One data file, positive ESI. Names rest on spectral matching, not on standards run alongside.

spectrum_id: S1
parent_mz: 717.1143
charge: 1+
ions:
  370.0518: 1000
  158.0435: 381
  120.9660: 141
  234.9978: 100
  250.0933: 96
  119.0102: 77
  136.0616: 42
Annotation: The ion is C20H28N10NaO14P2+. Likely class: Purine nucleotides. Estimated probability 0.98. Observed at 12.2 min. Energy setting: 35.
Peak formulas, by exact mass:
- 136.0616: C5H6N5+
- 119.0102: C5H4NaO2+

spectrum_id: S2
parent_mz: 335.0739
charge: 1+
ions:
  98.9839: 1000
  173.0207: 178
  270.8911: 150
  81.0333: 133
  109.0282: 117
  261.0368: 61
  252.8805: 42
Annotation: Likely formula C9H19O11P ([M+H]+, ion C9H20O11P+). Estimated probability 0.98. Observed at 12.8 min. Energy setting: 35.
Peak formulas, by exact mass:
- 261.0368: C6H14O9P+ (C3H6O2 lost)
- 173.0207: C3H10O6P+
- 109.0282: C6H5O2+
- 98.9839: H4O4P+
- 81.0333: C5H5O+
Ranked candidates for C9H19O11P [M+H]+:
- 39% Glycerylphosphoinositol, O=P(O)(OCC(O)CO)OC1C(O)C(O)C(O)C(O)C1O
- 4% O=P(O)(OCC(O)CO)OC1OC(CO)C(O)C(O)C1O
- 3% O=P(O)(OC(CO)CO)OC1C(O)C(O)C(O)C(O)C1O (in silico)
- 54% not listed

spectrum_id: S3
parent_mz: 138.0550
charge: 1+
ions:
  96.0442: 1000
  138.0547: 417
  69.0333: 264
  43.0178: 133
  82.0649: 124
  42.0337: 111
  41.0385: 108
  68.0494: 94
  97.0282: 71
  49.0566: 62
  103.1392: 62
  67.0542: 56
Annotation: The ion is C7H8NO2+. Estimated probability 1.00. Observed at 12.8 min. Energy setting: 35.
Peak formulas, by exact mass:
- 138.0547: C7H8NO2+ (precursor)
- 97.0282: C5H5O2+ (C2H3N lost)
- 96.0442: C5H6NO+ (C2H2O lost)
- 82.0649: C5H8N+ (C2O2 lost)
- 69.0333: C4H5O+ (C3H3NO lost)
- 68.0494: C4H6N+ (C3H2O2 lost)
- 67.0542: C5H7+ (C2HNO2 lost)
- 43.0178: C2H3O+ (C5H5NO lost)
- 42.0337: C2H4N+ (C5H4O2 lost)
- 41.0385: C3H5+ (C4H3NO2 lost)

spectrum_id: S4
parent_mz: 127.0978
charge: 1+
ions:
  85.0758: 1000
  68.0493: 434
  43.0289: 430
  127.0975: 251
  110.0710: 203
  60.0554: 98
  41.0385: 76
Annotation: Likely formula C5H10N4 ([M+H]+, ion C5H11N4+). Estimated probability 0.98. Observed at 12.8 min. Energy setting: 35.
Peak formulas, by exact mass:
- 127.0975: C5H11N4+ (precursor)
- 110.0710: C5H8N3+ (NH3 lost)
- 85.0758: C4H9N2+ (CH2N2 lost)
- 68.0493: C4H6N+ (CH5N3 lost)
- 41.0385: C3H5+ (C2H6N4 lost)
Ranked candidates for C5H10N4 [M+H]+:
- 50% 2-(3-cyanopropyl)guanidine, N#CCCCN=C(N)N
- 3% CC1CC=NN1C(=N)N (in silico)
- 47% not listed

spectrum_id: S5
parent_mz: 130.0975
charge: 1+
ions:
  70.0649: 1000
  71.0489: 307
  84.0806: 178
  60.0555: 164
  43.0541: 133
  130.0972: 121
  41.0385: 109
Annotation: The ion is C5H12N3O+. May be an in-source fragment. Estimated probability 1.00. Observed at 12.8 min. Energy setting: 35.
Peak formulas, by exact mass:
- 130.0972: C5H12N3O+ (precursor)
- 71.0489: C4H7O+ (CH5N3 lost)
- 70.0649: C4H8N+ (CH4N2O lost)
- 43.0541: C3H7+ (C2H5N3O lost)
- 41.0385: C3H5+ (C2H7N3O lost)

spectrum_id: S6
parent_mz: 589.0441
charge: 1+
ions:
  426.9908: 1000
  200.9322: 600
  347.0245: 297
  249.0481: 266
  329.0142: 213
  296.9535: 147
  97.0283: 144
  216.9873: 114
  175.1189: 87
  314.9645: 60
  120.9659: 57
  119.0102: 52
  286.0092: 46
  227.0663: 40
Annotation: C15H24N2O17P2, seen as [M+Na]+. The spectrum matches Uridine diphosphate glucose, O=c1nc(O)ccn1C1OC(COP(=O)(O)OP(=O)(O)OC2OC(CO)C(O)C(O)C2O)C(O)C1O (MSI level 2). No standard was run, so an isomer is possible. Observed at 12.9 min. Energy setting: 35.
Peak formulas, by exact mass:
- 426.9908: C9H14N2NaO12P2+
- 216.9873: C5H7NaO6P+
- 119.0102: C5H4NaO2+
- 97.0283: C5H5O2+

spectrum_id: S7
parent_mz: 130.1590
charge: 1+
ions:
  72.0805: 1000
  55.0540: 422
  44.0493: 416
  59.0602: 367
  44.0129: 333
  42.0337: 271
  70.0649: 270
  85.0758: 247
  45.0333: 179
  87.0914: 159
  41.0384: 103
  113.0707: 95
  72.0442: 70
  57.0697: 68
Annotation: The ion is C8H20N+. Likely class: Organonitrogen compounds. Estimated probability 0.99. Observed at 15.0 min. Energy setting: 35.
Peak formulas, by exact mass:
- 72.0805: C4H10N+ (C4H10 lost)
- 57.0697: C4H9+ (C4H11N lost)
- 55.0540: C4H7+ (C4H13N lost)
- 44.0493: C2H6N+ (C6H14 lost)
- 41.0384: C3H5+ (C5H15N lost)

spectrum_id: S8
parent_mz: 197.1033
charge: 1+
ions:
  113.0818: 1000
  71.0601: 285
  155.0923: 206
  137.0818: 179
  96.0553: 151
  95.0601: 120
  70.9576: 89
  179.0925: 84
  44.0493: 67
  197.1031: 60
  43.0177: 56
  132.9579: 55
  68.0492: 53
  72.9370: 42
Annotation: Likely formula C8H12N4O2 ([M+H]+, ion C8H13N4O2+). Estimated probability 0.93. Observed at 15.0 min. Energy setting: 35.
Peak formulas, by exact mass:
- 197.1031: C8H13N4O2+ (precursor)
- 179.0925: C8H11N4O+ (H2O lost)
- 155.0923: C6H11N4O+ (C2H2O lost)
- 137.0818: C6H9N4+ (C2H4O2 lost)
- 113.0818: C4H9N4+ (C4H4O2 lost)
- 96.0553: C4H6N3+
- 95.0601: C5H7N2+
- 71.0601: C3H7N2+
- 68.0492: C4H6N+
- 44.0493: C2H6N+
- 43.0177: C2H3O+

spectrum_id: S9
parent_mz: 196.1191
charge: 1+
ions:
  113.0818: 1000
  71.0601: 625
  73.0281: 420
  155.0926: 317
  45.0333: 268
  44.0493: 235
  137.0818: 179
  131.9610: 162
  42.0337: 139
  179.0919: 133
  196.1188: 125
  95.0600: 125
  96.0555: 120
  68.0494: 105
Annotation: The ion is C8H14N5O+. Another ion of the same compound would help confirm this. Estimated probability 0.97. Observed at 15.1 min. Energy setting: 35.
Peak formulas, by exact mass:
- 196.1188: C8H14N5O+ (precursor)
- 179.0919: C8H11N4O+ (NH3 lost)
- 155.0926: C6H11N4O+ (C2H3N lost)
- 137.0818: C6H9N4+ (C2H5NO lost)
- 113.0818: C4H9N4+ (C4H5NO lost)
- 96.0555: C4H6N3+
- 95.0600: C5H7N2+
- 71.0601: C3H7N2+
- 68.0494: C4H6N+
- 45.0333: C2H5O+
- 44.0493: C2H6N+
- 42.0337: C2H4N+

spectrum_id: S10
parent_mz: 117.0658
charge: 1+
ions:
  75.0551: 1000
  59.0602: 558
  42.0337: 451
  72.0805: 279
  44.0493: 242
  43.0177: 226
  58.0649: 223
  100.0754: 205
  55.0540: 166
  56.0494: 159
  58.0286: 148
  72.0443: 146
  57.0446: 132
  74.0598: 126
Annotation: Likely formula C4H8N2O2 ([M+H]+, ion C4H9N2O2+). Estimated probability 0.94. Observed at 15.1 min. Energy setting: 35.
Peak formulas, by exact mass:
- 75.0551: C2H7N2O+ (C2H2O lost)
- 74.0598: C3H8NO+ (HNCO lost)
- 72.0443: C3H6NO+ (CH3NO lost)
- 59.0602: C2H7N2+ (C2H2O2 lost)
- 58.0649: C3H8N+ (CHNO2 lost)
- 58.0286: C2H4NO+ (C2H5NO lost)
- 57.0446: C2H5N2+ (C2H4O2 lost)
- 56.0494: C3H6N+ (CH3NO2 lost)
- 44.0493: C2H6N+ (C2H3NO2 lost)
- 43.0177: C2H3O+ (C2H6N2O lost)
- 42.0337: C2H4N+ (C2H5NO2 lost)

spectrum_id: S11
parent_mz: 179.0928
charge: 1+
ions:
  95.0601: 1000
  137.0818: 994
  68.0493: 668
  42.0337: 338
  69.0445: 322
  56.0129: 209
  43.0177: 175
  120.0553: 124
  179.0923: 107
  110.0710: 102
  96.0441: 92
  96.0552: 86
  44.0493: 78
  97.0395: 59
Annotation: The ion is C8H11N4O+. Estimated probability 0.99. Observed at 15.1 min. Energy setting: 35.
Peak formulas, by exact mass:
- 179.0923: C8H11N4O+ (precursor)
- 137.0818: C6H9N4+ (C2H2O lost)
- 120.0553: C6H6N3+ (C2H5NO lost)
- 110.0710: C5H8N3+ (C3H3NO lost)
- 97.0395: C4H5N2O+ (C4H6N2 lost)
- 96.0552: C4H6N3+ (C4H5NO lost)
- 96.0441: C5H6NO+ (C3H5N3 lost)
- 95.0601: C5H7N2+ (C3H4N2O lost)
- 69.0445: C3H5N2+
- 68.0493: C4H6N+
- 56.0129: C2H2NO+
- 44.0493: C2H6N+
- 43.0177: C2H3O+
- 42.0337: C2H4N+

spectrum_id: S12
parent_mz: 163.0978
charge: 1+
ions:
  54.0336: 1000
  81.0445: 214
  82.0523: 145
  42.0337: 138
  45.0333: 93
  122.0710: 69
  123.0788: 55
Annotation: The ion is C8H11N4+. Estimated probability 1.00. Observed at 15.1 min. Energy setting: 35.
Peak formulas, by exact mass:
- 122.0710: C6H8N3+ (C2H3N lost)
- 81.0445: C4H5N2+ (C4H6N2 lost)
- 54.0336: C3H4N+
- 42.0337: C2H4N+

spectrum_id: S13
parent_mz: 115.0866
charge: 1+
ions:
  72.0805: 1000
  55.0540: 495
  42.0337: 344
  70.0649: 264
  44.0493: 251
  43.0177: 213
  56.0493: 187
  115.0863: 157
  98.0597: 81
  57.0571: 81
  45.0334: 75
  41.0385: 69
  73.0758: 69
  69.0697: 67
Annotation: Likely formula C5H10N2O ([M+H]+, ion C5H11N2O+). Estimated probability 0.94. Observed at 15.2 min. Energy setting: 35.
Peak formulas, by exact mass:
- 115.0863: C5H11N2O+ (precursor)
- 98.0597: C5H8NO+ (NH3 lost)
- 73.0758: C3H9N2+ (C2H2O lost)
- 72.0805: C4H10N+ (HNCO lost)
- 70.0649: C4H8N+ (CH3NO lost)
- 56.0493: C3H6N+ (C2H5NO lost)
- 55.0540: C4H7+ (CH4N2O lost)
- 45.0334: C2H5O+ (C3H6N2 lost)
- 44.0493: C2H6N+ (C3H5NO lost)
- 43.0177: C2H3O+ (C3H8N2 lost)
- 42.0337: C2H4N+ (C3H7NO lost)
- 41.0385: C3H5+ (C2H6N2O lost)

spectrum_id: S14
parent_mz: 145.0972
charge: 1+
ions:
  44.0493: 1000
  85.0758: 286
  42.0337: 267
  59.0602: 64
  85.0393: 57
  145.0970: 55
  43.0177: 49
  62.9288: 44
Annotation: The ion is C6H13N2O2+. Estimated probability 0.99. Observed at 15.2 min. Energy setting: 35.
Peak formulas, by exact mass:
- 145.0970: C6H13N2O2+ (precursor)
- 85.0758: C4H9N2+ (C2H4O2 lost)
- 85.0393: C3H5N2O+ (C3H8O lost)
- 59.0602: C2H7N2+ (C4H6O2 lost)
- 44.0493: C2H6N+
- 43.0177: C2H3O+
- 42.0337: C2H4N+

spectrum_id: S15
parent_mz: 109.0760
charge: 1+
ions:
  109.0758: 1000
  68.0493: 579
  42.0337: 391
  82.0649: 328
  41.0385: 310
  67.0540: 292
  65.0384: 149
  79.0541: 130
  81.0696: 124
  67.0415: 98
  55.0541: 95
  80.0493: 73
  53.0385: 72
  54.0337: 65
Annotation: The ion is C6H9N2+. Estimated probability 1.00. Observed at 15.2 min. Energy setting: 35.
Peak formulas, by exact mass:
- 109.0758: C6H9N2+ (precursor)
- 82.0649: C5H8N+ (HCN lost)
- 80.0493: C5H6N+ (CH3N lost)
- 68.0493: C4H6N+ (C2H3N lost)
- 67.0540: C5H7+ (CH2N2 lost)
- 65.0384: C5H5+ (CH4N2 lost)
- 55.0541: C4H7+ (C2H2N2 lost)
- 54.0337: C3H4N+ (C3H5N lost)
- 53.0385: C4H5+ (C2H4N2 lost)
- 42.0337: C2H4N+ (C4H5N lost)
- 41.0385: C3H5+ (C3H4N2 lost)

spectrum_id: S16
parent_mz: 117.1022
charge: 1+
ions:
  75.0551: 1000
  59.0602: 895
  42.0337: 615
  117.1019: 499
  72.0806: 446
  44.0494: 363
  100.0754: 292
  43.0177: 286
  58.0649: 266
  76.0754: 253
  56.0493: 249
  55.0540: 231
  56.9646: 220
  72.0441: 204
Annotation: The ion is C5H13N2O+. Estimated probability 0.99. Observed at 15.2 min. Energy setting: 35.
Peak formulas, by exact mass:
- 117.1019: C5H13N2O+ (precursor)
- 100.0754: C5H10NO+ (NH3 lost)
- 76.0754: C3H10NO+ (C2H3N lost)
- 75.0551: C2H7N2O+ (C3H6 lost)
- 72.0806: C4H10N+ (CH3NO lost)
- 72.0441: C3H6NO+ (C2H7N lost)
- 59.0602: C2H7N2+ (C3H6O lost)
- 58.0649: C3H8N+ (C2H5NO lost)
- 56.0493: C3H6N+ (C2H7NO lost)
- 55.0540: C4H7+ (CH6N2O lost)
- 44.0494: C2H6N+ (C3H7NO lost)
- 43.0177: C2H3O+ (C3H10N2 lost)
- 42.0337: C2H4N+ (C3H9NO lost)

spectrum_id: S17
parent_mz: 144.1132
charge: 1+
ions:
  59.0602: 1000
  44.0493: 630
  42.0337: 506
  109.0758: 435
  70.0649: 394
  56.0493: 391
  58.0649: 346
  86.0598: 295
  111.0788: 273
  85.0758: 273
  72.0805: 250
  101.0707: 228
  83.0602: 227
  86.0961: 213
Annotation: The ion is C6H14N3O+. Estimated probability 0.96. Observed at 15.2 min. Energy setting: 35.
Peak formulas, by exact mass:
- 109.0758: C6H9N2+ (H2O + NH3 lost)
- 101.0707: C4H9N2O+ (C2H5N lost)
- 86.0961: C5H12N+ (CH2N2O lost)
- 86.0598: C4H8NO+ (C2H6N2 lost)
- 85.0758: C4H9N2+ (C2H5NO lost)
- 83.0602: C4H7N2+ (C2H7NO lost)
- 72.0805: C4H10N+ (C2H4N2O lost)
- 70.0649: C4H8N+ (C2H6N2O lost)
- 59.0602: C2H7N2+ (C4H7NO lost)
- 58.0649: C3H8N+ (C3H6N2O lost)
- 56.0493: C3H6N+ (C3H8N2O lost)
- 44.0493: C2H6N+
- 42.0337: C2H4N+

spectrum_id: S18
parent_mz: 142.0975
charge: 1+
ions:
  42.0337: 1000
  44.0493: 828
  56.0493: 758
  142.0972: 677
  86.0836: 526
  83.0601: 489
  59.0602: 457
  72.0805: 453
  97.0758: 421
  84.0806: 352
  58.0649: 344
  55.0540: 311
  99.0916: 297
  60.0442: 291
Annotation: The ion is C6H12N3O+. Estimated probability 0.94. Observed at 15.2 min. Energy setting: 35.
Peak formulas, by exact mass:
- 142.0972: C6H12N3O+ (precursor)
- 99.0916: C5H11N2+ (HNCO lost)
- 97.0758: C5H9N2+ (CH3NO lost)
- 84.0806: C5H10N+ (CH2N2O lost)
- 83.0601: C4H7N2+ (C2H5NO lost)
- 72.0805: C4H10N+ (C2H2N2O lost)
- 60.0442: C2H6NO+ (C4H6N2 lost)
- 59.0602: C2H7N2+ (C4H5NO lost)
- 58.0649: C3H8N+ (C3H4N2O lost)
- 56.0493: C3H6N+ (C3H6N2O lost)
- 55.0540: C4H7+ (C2H5N3O lost)
- 44.0493: C2H6N+ (C4H6N2O lost)
- 42.0337: C2H4N+

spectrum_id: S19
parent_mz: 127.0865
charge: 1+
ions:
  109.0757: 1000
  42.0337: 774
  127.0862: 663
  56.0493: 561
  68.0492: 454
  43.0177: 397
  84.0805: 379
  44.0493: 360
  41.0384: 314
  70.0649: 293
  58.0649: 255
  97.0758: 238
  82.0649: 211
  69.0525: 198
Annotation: The ion is C6H11N2O+. Estimated probability 0.98. Observed at 15.3 min. Energy setting: 35.
Peak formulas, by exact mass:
- 127.0862: C6H11N2O+ (precursor)
- 109.0757: C6H9N2+ (H2O lost)
- 97.0758: C5H9N2+ (CH2O lost)
- 84.0805: C5H10N+ (HNCO lost)
- 82.0649: C5H8N+ (CH3NO lost)
- 70.0649: C4H8N+ (C2H3NO lost)
- 68.0492: C4H6N+ (C2H5NO lost)
- 58.0649: C3H8N+ (C3H3NO lost)
- 56.0493: C3H6N+ (C3H5NO lost)
- 44.0493: C2H6N+ (C4H5NO lost)
- 43.0177: C2H3O+ (C4H8N2 lost)
- 42.0337: C2H4N+ (C4H7NO lost)
- 41.0384: C3H5+ (C3H6N2O lost)

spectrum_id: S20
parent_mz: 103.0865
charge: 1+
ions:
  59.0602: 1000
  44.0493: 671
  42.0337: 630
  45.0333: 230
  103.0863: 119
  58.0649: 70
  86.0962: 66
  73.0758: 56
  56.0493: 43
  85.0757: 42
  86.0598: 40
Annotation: Likely formula C4H10N2O ([M+H]+, ion C4H11N2O+). Likely class: Organonitrogen compounds. Estimated probability 0.99. Observed at 15.3 min. Energy setting: 35.
Peak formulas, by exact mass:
- 103.0863: C4H11N2O+ (precursor)
- 86.0598: C4H8NO+ (NH3 lost)
- 85.0757: C4H9N2+ (H2O lost)
- 73.0758: C3H9N2+ (CH2O lost)
- 59.0602: C2H7N2+ (C2H4O lost)
- 58.0649: C3H8N+ (CH3NO lost)
- 56.0493: C3H6N+ (CH5NO lost)
- 45.0333: C2H5O+ (C2H6N2 lost)
- 44.0493: C2H6N+ (C2H5NO lost)
- 42.0337: C2H4N+ (C2H7NO lost)
Ranked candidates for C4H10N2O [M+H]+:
- 21% N'-(2-hydroxyethyl)ethanimidamide, CC(N)=NCCO
- 4% 2-(2-aminoethylideneamino)ethanol, NCC=NCCO
- 75% not listed

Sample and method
Source: Homo sapiens
MS platform: Thermo Orbitrap Fusion Lumos Tribrid
Study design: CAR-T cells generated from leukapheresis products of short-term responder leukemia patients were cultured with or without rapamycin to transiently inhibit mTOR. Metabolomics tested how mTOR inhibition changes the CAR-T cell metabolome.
Method: HILIC positive mode
Material: CAR-T cells
Treatment: untreated control
Health: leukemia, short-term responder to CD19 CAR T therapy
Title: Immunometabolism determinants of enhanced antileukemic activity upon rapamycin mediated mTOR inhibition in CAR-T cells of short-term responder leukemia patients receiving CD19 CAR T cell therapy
